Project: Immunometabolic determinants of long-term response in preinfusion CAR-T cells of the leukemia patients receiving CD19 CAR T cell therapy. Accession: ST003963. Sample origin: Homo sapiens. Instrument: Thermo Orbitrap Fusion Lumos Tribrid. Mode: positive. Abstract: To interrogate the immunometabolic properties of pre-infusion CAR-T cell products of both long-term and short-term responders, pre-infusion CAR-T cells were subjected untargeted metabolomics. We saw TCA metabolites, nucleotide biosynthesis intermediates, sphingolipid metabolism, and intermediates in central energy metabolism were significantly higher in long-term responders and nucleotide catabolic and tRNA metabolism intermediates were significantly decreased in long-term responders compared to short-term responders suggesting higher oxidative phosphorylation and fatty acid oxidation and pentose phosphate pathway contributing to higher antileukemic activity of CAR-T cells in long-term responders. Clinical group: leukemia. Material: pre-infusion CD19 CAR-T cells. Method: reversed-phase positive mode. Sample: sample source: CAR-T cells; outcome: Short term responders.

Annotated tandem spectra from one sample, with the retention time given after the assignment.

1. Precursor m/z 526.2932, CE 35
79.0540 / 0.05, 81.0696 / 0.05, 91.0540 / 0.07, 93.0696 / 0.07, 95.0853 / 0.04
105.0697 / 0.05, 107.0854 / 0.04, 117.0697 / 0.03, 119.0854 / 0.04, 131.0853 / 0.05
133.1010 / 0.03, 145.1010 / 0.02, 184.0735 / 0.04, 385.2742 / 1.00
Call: LPE 22:6, C27H44NO7P, [M+H]+; lysophosphatidylethanolamine by its class-specific fragments. Eluted at 8.6 min.

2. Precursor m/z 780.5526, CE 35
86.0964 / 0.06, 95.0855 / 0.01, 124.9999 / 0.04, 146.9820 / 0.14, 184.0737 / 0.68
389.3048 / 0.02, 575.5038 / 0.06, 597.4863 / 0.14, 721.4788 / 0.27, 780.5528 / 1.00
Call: Composition C42H80NNaO8P+; not identified further. Class: Glycerophospholipids. (p = 0.99). Eluted at 9.3 min.

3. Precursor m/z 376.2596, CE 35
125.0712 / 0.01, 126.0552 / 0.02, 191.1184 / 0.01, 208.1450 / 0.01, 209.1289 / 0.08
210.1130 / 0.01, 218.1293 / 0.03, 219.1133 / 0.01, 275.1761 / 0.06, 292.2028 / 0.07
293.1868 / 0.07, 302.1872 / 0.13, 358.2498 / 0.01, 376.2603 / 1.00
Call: Composition C21H34N3O3+; not identified further. (p = 0.94). Eluted at 7.8 min.

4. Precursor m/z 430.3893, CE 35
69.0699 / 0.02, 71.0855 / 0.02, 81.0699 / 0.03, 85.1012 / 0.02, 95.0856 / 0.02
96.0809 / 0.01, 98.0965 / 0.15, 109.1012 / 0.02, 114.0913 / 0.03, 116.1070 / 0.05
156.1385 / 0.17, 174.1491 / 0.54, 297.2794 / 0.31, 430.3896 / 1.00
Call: Likely formula C25H51NO4 ([M+H]+, ion C25H52NO4+). Class: Fatty Acyls. (p = 0.95). Eluted at 8.5 min.
Candidates for C25H51NO4 [M+H]+, with the chance of each: CCCCCCCCCCCCCCCC(=O)OC(C)CN(CC(C)O)CC(C)O (in silico) (0.19); not listed (0.81)

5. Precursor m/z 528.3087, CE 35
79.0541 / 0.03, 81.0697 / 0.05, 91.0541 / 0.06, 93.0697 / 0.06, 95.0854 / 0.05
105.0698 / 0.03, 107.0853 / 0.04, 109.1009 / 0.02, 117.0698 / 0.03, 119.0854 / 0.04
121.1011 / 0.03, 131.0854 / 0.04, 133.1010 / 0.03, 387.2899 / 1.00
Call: Level 3: LPE 22:5 | C27H46NO7P | [M+H]+. Eluted at 8.7 min.

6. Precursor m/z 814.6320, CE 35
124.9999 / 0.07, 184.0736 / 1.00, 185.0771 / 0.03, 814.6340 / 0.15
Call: Likely formula C46H88NO8P ([M+H]+, ion C46H89NO8P+). (p = 1.00). Eluted at 9.2 min.

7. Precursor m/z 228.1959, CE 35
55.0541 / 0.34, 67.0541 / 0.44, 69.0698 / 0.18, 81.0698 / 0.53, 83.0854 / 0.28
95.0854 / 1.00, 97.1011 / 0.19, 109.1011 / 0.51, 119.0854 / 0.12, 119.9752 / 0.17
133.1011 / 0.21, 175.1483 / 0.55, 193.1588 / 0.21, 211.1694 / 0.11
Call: Composition C13H26NO2+; not identified further. Class: Fatty Acyls. (p = 1.00). Eluted at 7.4 min.

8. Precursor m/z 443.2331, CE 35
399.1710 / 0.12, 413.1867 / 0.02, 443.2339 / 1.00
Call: Composition C28H31N2O3+; not identified further. (p = 1.00). Eluted at 7.3 min.

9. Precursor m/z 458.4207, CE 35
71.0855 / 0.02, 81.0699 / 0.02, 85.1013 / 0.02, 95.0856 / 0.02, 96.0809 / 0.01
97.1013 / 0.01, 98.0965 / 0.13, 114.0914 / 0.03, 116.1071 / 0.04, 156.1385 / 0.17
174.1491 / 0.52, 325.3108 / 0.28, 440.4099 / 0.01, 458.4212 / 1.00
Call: Composition C27H56NO4+; not identified further. (p = 0.99). Eluted at 8.8 min.

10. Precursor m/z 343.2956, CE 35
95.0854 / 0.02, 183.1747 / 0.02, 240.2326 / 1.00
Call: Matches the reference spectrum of Lauramidopropyl betaine. Formula C19H39N2O3, ion [M]+, structure CCCCCCCCCCCC(=O)NCCC[N+](C)(C)CC(=O)O. Chain, branch and double-bond positions are not determined. Eluted at 7.5 min.

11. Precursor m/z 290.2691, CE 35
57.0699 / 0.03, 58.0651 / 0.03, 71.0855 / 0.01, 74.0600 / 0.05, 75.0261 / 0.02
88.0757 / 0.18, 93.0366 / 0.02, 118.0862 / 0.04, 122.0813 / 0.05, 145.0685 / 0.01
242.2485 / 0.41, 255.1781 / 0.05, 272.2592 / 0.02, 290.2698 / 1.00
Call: Composition C16H36NO3+; not identified further. (p = 0.99). Eluted at 7.2 min.

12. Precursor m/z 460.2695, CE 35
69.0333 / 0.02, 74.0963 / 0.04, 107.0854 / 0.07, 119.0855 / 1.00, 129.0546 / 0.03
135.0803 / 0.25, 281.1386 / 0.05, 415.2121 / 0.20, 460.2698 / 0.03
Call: The ion is best explained as C26H38NO6+. Eluted at 8.1 min.

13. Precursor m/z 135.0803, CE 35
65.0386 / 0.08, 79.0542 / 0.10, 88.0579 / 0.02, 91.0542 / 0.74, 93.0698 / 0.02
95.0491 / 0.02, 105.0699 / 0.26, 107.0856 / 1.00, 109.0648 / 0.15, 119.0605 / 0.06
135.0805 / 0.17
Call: Composition C9H11O+; not identified further. (p = 1.00). Eluted at 8.1 min.

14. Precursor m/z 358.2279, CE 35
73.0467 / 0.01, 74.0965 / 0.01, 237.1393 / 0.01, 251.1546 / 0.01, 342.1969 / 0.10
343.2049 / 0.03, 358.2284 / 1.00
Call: Composition C24H28N3+; not identified further. Class: Benzene and substituted derivatives. (p = 1.00). Eluted at 7.2 min.

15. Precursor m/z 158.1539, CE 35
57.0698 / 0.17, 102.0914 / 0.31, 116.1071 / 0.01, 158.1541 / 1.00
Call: Likely formula C9H19NO ([M+H]+, ion C9H20NO+). (p = 0.98). Eluted at 7.6 min.

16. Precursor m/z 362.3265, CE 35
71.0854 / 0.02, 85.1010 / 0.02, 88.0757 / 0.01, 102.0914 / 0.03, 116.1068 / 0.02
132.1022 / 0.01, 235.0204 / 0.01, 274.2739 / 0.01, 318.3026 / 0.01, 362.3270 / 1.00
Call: Best ion formula, uncertain: C20H44NO4+. (p = 0.87). Eluted at 7.0 min.

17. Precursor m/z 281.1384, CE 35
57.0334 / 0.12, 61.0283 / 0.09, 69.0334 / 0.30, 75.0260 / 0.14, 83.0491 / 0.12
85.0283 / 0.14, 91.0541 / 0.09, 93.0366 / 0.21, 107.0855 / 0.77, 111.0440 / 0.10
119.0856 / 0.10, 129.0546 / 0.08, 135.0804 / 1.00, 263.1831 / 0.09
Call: Composition C15H21O5+; not identified further. (p = 1.00). Eluted at 8.1 min.
Candidates for C15H22O6 [M+H-H2O]+, with the chance of each: Cc1ccc(C2OC(CO)C(O)C(C(O)CO)O2)cc1C (0.27); Cc1ccc(C2OCC(O)C(C(O)C(O)CO)O2)cc1C (0.09); Cc1ccc(C2OCC(O)C(C(O)C(O)CO)O2)c(C)c1 (0.07); not listed (0.57)

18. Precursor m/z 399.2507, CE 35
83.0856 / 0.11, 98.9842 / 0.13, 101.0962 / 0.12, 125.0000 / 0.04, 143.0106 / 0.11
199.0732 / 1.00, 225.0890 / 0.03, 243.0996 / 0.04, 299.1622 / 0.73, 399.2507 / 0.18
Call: Level 2: Tri(butoxyethyl)phosphate | C18H39O7P | [M+H]+ | CCCCOCCOP(=O)(OCCOCCCC)OCCOCCCC. Eluted at 9.0 min.

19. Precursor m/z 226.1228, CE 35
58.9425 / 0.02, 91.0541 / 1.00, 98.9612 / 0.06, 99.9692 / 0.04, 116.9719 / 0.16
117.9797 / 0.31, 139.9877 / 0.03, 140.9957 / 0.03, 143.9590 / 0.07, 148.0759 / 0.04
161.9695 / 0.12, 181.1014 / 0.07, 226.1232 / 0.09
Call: Composition C15H16NO+; not identified further. (p = 0.93). Eluted at 7.8 min.

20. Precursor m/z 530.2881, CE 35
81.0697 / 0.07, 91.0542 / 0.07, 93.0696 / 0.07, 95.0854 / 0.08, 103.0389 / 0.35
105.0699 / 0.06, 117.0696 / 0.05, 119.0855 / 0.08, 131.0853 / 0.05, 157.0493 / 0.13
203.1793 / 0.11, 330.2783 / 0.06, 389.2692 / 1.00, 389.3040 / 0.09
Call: Composition C26H45NO8P+; not identified further. (p = 0.98). Eluted at 8.9 min.

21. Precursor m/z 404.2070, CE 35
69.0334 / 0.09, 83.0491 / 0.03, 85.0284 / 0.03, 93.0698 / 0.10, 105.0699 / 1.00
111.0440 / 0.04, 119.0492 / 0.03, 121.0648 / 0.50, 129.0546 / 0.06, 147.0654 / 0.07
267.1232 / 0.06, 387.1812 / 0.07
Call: Likely formula C22H26O6 ([M+NH4]+, ion C22H30NO6+). (p = 0.98). Eluted at 7.7 min.
Candidates for C22H26O6 [M+NH4]+, with the chance of each: Cc1ccc(C2OC3COC(c4ccc(C)cc4)OC3C(C(O)CO)O2)cc1 (0.35); Cc1ccc(C2OCC(C(O)C(O)C3COC(c4ccc(C)cc4)O3)O2)cc1 (0.09); Cc1ccccc1C1OC2COC(c3ccccc3C)OC2C(C(O)CO)O1 (0.04); Cc1ccc(C2OCC(C3OC(c4ccc(C)cc4)OC3C(O)CO)O2)cc1 (0.03); not listed (0.49)

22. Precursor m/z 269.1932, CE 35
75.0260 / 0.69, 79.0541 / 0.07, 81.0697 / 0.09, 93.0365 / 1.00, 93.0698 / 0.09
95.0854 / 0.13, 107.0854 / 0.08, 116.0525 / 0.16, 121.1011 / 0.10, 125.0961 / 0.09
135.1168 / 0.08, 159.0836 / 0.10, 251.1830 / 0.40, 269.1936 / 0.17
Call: The ion is best explained as C16H29OS+. Eluted at 7.7 min.

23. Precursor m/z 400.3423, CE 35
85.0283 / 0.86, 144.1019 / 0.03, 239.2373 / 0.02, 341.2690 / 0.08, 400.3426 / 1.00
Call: Composition C23H46NO4+; not identified further. Class: Fatty Acyls. (p = 1.00). Eluted at 8.3 min.

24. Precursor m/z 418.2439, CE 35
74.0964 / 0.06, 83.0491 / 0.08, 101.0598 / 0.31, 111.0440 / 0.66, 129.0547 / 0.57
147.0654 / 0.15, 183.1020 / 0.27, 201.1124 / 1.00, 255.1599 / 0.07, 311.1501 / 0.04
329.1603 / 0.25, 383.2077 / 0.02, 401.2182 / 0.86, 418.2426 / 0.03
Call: Composition C20H36NO8+; not identified further. (p = 1.00). Eluted at 7.9 min.

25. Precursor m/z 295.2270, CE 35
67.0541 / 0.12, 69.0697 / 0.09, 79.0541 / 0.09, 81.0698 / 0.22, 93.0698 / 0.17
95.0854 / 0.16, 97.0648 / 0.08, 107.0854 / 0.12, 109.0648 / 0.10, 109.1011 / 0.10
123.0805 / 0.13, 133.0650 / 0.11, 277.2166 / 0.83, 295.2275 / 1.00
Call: Composition C18H31O3+; not identified further. (p = 1.00). Eluted at 8.3 min.

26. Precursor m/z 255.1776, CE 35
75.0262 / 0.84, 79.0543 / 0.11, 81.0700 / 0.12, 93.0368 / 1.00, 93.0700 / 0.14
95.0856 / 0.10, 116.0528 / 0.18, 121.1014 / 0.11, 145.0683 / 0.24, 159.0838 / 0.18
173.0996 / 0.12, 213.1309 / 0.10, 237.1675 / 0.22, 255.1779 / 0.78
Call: Precursor ion composition C15H27OS+; no structure assigned. Eluted at 7.7 min.

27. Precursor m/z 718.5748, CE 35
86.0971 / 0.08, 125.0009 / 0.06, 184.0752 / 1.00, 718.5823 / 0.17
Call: Likely formula C40H80NO7P ([M+H]+, ion C40H81NO7P+). (p = 0.97). Eluted at 9.2 min.

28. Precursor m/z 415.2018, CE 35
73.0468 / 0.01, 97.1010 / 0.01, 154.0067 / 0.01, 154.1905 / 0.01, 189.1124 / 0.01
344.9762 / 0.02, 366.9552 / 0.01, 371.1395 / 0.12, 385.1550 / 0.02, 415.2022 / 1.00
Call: Composition C26H27N2O3+; not identified further. (p = 0.99). Eluted at 7.0 min.
